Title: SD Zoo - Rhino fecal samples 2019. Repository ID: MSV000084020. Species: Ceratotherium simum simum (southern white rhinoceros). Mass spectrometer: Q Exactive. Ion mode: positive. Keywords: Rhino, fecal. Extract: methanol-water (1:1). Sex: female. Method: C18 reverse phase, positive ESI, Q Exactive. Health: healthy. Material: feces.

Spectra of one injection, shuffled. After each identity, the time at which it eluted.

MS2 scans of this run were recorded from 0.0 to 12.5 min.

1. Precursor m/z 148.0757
strong (>30%): 148.0757 [C9H10NO+ (precursor)]
medium (5-30%): 106.0651 [C7H8N+ (loss of C2H2O)] 124.0150
weak (<5%): 84.0809 91.0544 [C7H7+ (loss of C2H3NO)] 93.0699 [C7H9+ (loss of C2HNO)] 105.0699 [C8H9+ (loss of HNCO)] 119.0684 119.0855 120.0809 [C8H10N+ (loss of CO)] 121.0641 [C8H9O+ (loss of HCN)] 125.0185 130.0289 130.0653 [C9H8N+ (loss of H2O)]
Interpretation: The ion is C9H10NO+. Elutes at 2.9 min.
Possible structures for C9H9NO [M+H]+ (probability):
  O=C1CCc2ccccc2N1, p=0.13
  2,3-dihydro-1H-quinolin-4-one, O=C1CCNc2ccccc21, p=0.04
  Indole-3-carbinol, OCc1c[nH]c2ccccc12, p=0.04
  none of these, p=0.79

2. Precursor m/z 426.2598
strong (>30%): 110.0713 [C5H8N3+] 426.2601 [C21H36N3O6+ (precursor)]
medium (5-30%): 95.0604 [C5H7N2+] 112.0869 [C5H10N3+] 156.0769 [C6H10N3O2+] 380.2544 [C20H34N3O4+ (loss of CH2O2)]
weak (<5%): 83.0603 [C4H7N2+] 84.0807 [C5H10N+] 86.0603 [C4H8NO+] 97.0646 [C6H9O+] 99.8623 195.8401 213.2432 381.2588
Interpretation: C21H36N3O6+; most likely C21H35N3O6 as [M+H]+. No structure assigned. Likely class: Carboxylic acids and derivatives. Elutes at 3.0 min.

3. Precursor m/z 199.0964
strong (>30%): 93.0699 [C7H9+] 107.0856 [C8H11+ (loss of C2H4O4)] 135.0804 [C9H11O+ (loss of CH2O2 + H2O)] 139.0753 [C8H11O2+ (loss of C2H4O2)] 153.0911 [C9H13O2+ (loss of CH2O2)] 199.0976 [C10H15O4+ (precursor)]
medium (5-30%): 79.0545 [C6H7+] 81.0701 [C6H9+] 91.0543 [C7H7+] 95.0856 [C7H11+] 109.1011 [C8H13+ (loss of C2H2O4)] 111.0803 [C7H11O+ (loss of C3H4O3)] 117.0695 [C9H9+ (loss of CH6O4)] 125.0960 [C8H13O+ (loss of C2H2O3)]
Interpretation: C10H15O4+; most likely C10H14O4 as [M+H]+. No structure assigned. Elutes at 2.4 min.

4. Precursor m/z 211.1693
strong (>30%): 155.1066 [C9H15O2+ (loss of C4H8)] 211.1694 [C13H23O2+ (precursor)]
medium (5-30%): 69.0702 [C5H9+] 81.0700 [C6H9+] 83.0855 [C6H11+] 95.0491 [C6H7O+] 95.0855 [C7H11+] 109.1011 [C8H13+] 123.1171 [C9H15+ (loss of C4H8O2)] 125.0961 [C8H13O+ (loss of C5H10O)] 135.1161 [C10H15+ (loss of C3H8O2)] 137.0960 [C9H13O+ (loss of C4H10O)] 165.1638 [C12H21+ (loss of CH2O2)] 193.1584 [C13H21O+ (loss of H2O)]
Interpretation: C13H23O2+; most likely C13H22O2 as [M+H]+. No structure assigned. Elutes at 2.5 min.

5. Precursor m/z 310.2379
strong (>30%): 310.2374 [C18H32NO3+ (precursor)]
weak (<5%): 101.0600 [C5H9O2+] 107.0856 [C8H11+] 133.1011 [C10H13+] 135.1172 [C10H15+] 166.8988 210.1847 [C13H24NO+] 221.0019 222.1485 [C13H20NO2+ (loss of C5H12O)] 237.0277 292.1560 292.2281 [C18H30NO2+ (loss of H2O)] 297.0836
Interpretation: The ion is C18H32NO3+. Elutes at 2.8 min.

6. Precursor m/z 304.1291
strong (>30%): 256.1079 [C14H14N3O2+ (loss of CH4O2)] 268.1081 [C15H14N3O2+ (loss of 2 H2O)] 286.1185 [C15H16N3O3+ (loss of H2O)] 304.1285 [C15H18N3O4+ (precursor)]
medium (5-30%): 227.1056 [C13H13N3O+•] 240.1139 [C14H14N3O+ (loss of CH2O2 + H2O)] 257.1116 286.1503 287.1216
weak (<5%): 84.0809 [C5H10N+] 112.0756 226.0966 257.1937 286.2001
Interpretation: Tentative composition C15H18N3O4+. Elutes at 2.7 min.

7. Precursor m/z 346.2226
strong (>30%): 286.2013 [C15H28NO4+ (loss of C2H4O2)] 346.2226 [C17H32NO6+ (precursor)]
medium (5-30%): 100.0756 [C5H10NO+] 101.0598 [C5H9O2+] 151.1123 [C10H15O+] 168.1384 [C10H18NO+] 186.1485 [C10H20NO2+] 250.1801 [C15H24NO2+ (loss of C2H8O4)] 272.1855 [C14H26NO4+ (loss of C3H6O2)] 287.2052
weak (<5%): 81.0700 84.0810 112.0757 [C6H10NO+] 240.1942
Interpretation: C17H32NO6+; most likely C17H31NO6 as [M+H]+. No structure assigned. Elutes at 3.0 min.

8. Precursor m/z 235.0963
strong (>30%): 191.0702 [C11H11O3+ (loss of C2H4O)] 235.0961 [C13H15O4+ (precursor)]
medium (5-30%): 79.0544 [C6H7+] 81.0701 [C6H9+] 91.0541 [C7H7+] 93.0698 [C7H9+] 95.0855 [C7H11+] 105.0697 [C8H9+] 107.0854 [C8H11+] 119.0853 [C9H11+] 121.1011 [C9H13+] 171.0383 175.1480 180.0441
Interpretation: C13H15O4+; most likely C13H14O4 as [M+H]+. No structure assigned. Elutes at 3.1 min.
